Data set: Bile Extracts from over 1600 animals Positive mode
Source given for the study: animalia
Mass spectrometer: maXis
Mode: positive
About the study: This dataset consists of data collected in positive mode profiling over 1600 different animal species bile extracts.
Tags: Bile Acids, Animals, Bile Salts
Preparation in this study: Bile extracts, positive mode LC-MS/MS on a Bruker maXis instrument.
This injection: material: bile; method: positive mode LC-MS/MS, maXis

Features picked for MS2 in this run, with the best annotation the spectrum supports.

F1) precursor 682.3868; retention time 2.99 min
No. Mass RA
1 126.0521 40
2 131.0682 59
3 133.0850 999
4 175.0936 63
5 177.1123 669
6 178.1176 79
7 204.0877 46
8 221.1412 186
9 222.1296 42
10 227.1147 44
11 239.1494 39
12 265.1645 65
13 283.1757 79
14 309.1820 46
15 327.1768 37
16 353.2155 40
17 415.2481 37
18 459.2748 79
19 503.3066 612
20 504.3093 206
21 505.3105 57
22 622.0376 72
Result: Ion formula C28H60NO17+; adduct and structure open. (p = 0.95).
Peaks:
  133.0850 C6H13O3+
  177.1123 C8H17O4+
  221.1412 C13H19NO2+•
  265.1645 C12H25O6+

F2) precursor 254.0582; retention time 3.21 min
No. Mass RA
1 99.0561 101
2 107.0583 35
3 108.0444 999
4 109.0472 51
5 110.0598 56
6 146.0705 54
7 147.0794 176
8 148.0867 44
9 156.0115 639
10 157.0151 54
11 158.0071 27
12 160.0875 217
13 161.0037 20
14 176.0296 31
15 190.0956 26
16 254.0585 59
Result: C10H12N3O3S+; most likely C10H11N3O3S as [M+H]+. No structure assigned. (p = 0.95).
Peaks:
  108.0444 C6H6NO+ (loss of C4H6N2O2S)
  110.0598 C6H8NO+ (loss of C4H4N2O2S)
  146.0705 C8H8N3+ (loss of C2H4O3S)
  147.0794 C8H9N3+•
  148.0867 C8H10N3+ (loss of C2H2O3S)
  156.0115 C6H6NO2S+ (loss of C4H6N2O)
  254.0585 precursor

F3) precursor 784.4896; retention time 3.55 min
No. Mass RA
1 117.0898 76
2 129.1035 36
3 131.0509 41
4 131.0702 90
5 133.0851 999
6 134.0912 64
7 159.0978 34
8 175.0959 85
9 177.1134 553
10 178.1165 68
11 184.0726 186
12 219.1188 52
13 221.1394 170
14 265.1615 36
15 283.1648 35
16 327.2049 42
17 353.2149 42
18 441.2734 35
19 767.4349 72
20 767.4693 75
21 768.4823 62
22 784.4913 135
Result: Ion formula C34H74NO18+; adduct and structure open. Likely class: Organooxygen compounds. (p = 0.95).
Peaks:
  117.0898 C6H13O2+
  131.0702 C6H11O3+
  133.0851 C6H13O3+
  175.0959 C8H15O4+
  177.1134 C11H15NO+•
  184.0726 C9H12O4+•
  221.1394 C13H19NO2+•
  353.2149 C16H33O8+
  784.4913 precursor

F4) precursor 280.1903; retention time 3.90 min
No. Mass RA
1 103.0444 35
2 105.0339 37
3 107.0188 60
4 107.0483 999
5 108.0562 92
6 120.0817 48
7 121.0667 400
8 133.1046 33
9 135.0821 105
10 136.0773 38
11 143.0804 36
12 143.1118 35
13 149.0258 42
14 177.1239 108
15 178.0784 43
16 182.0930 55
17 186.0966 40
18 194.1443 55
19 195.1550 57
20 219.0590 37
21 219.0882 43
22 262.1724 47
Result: Ion formula C16H26NO3+; adduct and structure open. (p = 0.94).
Peaks:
  107.0483 C7H7O+ (loss of C9H19NO2)

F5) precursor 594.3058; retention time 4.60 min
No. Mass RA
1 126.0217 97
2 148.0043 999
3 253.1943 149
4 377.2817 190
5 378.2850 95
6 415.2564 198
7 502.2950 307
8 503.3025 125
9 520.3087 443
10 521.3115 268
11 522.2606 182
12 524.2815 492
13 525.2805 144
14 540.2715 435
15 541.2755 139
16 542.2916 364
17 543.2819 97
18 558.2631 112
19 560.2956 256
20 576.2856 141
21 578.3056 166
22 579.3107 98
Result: C29H49NNaO8S+; most likely C29H49NO8S as [M+Na]+. No structure assigned. Likely class: Steroids and steroid derivatives. (p = 0.93).
Candidates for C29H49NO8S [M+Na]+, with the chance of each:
  CC(=CCCC(C)C1CCC2C3C(O)C(O)C4CC(O)CCC4(C)C3CC(O)C12C)C(=O)NCCS(=O)(=O)O (in silico) (0.05)
  CC(CC=CC(CO)C(=O)NCCS(=O)(=O)O)C1CCC2C3C(O)CC4CC(O)CCC4(C)C3CC(O)C12C (in silico) (0.03)
  CC(CC=CC(C)C1CC(O)C2C3CC(O)C4(O)CC(O)CCC4(C)C3CCC12C)C(=O)NCCS(=O)(=O)O (in silico) (0.03)
  something else (0.89)
Peaks:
  126.0217 C2H8NO3S+
  148.0043 C2H7NNaO3S+
  415.2564 C21H37NO7+•
  503.3025 C26H47O7S+ (loss of C3H2NNaO)
  520.3087 C29H46NO5S+ (loss of H3NaO3)

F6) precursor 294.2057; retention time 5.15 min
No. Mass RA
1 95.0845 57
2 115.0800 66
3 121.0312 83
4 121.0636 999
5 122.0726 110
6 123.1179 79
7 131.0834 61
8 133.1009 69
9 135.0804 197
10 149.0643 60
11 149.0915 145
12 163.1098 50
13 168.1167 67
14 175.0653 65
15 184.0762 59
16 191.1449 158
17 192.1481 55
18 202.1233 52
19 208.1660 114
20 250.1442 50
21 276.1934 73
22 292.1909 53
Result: Ion formula C17H28NO3+; adduct and structure open. Possibly formed in the source. (p = 0.98).
Peaks:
  95.0845 C7H11+ (loss of C10H17NO3)
  121.0636 C8H9O+ (loss of C9H19NO2)
  122.0726 C8H10O+•
  133.1009 C10H13+ (loss of C7H15NO3)
  135.0804 C9H11O+ (loss of C8H17NO2)
  250.1442 C14H20NO3+ (loss of C3H8)

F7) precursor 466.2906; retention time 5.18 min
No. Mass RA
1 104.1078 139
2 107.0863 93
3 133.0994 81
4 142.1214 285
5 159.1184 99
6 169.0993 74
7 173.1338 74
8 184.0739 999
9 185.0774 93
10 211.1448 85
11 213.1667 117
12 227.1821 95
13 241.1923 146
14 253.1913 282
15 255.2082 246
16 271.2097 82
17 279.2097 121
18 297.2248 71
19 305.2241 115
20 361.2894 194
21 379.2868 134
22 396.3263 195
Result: Fragments are those of a lysophosphatidylcholine. Mass fits LPC 14:1, C22H44NO7P, as [M+H]+.
Peaks:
  142.1214 C8H16NO+
  211.1448 C9H24O3P+
  253.1913 C12H30O3P+
  305.2241 C16H34O3P+ (loss of C6H11NO4)

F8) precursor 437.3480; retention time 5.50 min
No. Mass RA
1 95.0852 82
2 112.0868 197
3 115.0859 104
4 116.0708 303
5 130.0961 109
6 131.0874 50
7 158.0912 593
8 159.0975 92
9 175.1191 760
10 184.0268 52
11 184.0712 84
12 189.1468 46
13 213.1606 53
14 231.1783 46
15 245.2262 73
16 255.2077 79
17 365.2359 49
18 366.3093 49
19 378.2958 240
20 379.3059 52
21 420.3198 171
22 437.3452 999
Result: C24H45N4O3+; most likely C24H44N4O3 as [M+H]+. No structure assigned. (p = 0.95).
Peaks:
  95.0852 C7H11+
  112.0868 C5H10N3+
  115.0859 C5H11N2O+
  116.0708 C5H10NO2+
  130.0961 C5H12N3O+
  158.0912 C6H12N3O2+
  175.1191 C6H15N4O2+
  184.0712 C7H10N3O3+
  245.2262 C18H29+ (loss of C6H16N4O3)
  366.3093 C21H40N3O2+ (loss of C3H5NO)
  379.3059 C21H39N4O2+ (loss of C3H6O)
  420.3198 C24H42N3O3+ (loss of NH3)
  437.3452 precursor

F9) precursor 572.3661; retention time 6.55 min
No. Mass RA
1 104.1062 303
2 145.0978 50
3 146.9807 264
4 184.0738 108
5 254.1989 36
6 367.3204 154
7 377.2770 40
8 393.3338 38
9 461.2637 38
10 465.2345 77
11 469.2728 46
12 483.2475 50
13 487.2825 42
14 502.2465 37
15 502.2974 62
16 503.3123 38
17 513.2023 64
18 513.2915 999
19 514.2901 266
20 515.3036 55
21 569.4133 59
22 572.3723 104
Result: C28H56NNaO7P+; most likely C28H56NO7P as [M+Na]+. No structure assigned. (p = 0.94).
Peaks:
  104.1062 C5H14NO+
  146.9807 C2H5NaO4P+
  367.3204 C23H43O3+
  513.2915 C25H47NaO7P+ (loss of C3H9N)
  514.2901 C24H46NNaO7P+ (loss of C4H10)
  572.3723 precursor

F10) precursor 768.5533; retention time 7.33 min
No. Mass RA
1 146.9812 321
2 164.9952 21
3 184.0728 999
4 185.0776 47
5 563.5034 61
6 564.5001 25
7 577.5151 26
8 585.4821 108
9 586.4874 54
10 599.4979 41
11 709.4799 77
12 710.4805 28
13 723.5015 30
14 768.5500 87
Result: Ion formula probably C43H79NO8P+.
Peaks:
  184.0728 C5H15NO4P+
  563.5034 C36H67O4+
  709.4799 C40H70O8P+ (loss of C3H9N)
  768.5500 precursor
